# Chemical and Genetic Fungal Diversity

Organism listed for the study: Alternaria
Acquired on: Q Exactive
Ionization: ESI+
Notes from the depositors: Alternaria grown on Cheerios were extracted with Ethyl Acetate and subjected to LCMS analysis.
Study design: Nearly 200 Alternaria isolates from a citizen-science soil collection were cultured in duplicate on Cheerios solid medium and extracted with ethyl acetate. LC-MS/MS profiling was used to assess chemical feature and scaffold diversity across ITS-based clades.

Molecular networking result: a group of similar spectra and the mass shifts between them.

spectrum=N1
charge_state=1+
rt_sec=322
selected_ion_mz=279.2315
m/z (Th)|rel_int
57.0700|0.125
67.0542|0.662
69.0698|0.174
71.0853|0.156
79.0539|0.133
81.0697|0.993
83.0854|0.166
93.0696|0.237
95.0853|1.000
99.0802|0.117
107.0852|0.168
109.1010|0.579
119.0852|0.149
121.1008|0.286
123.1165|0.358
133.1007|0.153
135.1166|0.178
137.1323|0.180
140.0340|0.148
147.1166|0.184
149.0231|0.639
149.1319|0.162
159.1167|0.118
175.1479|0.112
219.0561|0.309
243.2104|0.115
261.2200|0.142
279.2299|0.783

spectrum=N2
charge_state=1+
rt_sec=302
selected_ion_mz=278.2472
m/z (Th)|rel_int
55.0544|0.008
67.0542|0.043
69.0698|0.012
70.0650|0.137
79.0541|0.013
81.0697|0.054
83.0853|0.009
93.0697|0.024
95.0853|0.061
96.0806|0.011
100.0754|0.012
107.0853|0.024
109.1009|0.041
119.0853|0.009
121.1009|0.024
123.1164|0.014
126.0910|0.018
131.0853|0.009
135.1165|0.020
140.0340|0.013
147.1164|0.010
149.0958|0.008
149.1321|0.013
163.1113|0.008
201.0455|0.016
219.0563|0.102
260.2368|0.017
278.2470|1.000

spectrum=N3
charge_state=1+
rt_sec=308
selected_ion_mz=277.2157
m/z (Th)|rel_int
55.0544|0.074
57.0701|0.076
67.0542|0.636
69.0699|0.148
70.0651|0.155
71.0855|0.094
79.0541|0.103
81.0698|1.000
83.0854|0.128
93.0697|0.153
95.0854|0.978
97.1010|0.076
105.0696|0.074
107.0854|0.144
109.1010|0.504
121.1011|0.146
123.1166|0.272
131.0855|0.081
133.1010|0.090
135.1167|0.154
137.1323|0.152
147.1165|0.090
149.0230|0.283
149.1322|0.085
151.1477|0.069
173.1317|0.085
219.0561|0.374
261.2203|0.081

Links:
N3 to N1: +2.0158, +H2
N2 to N1: +0.9843, +O -HN

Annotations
N1: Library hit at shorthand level: FA 18:2;O | C18H32O3 | [M+H-H2O]+. (fatty acid)
N3: Propagated from N1 (-H2): C18H29O2+.
N2: The ion is C18H32NO+.
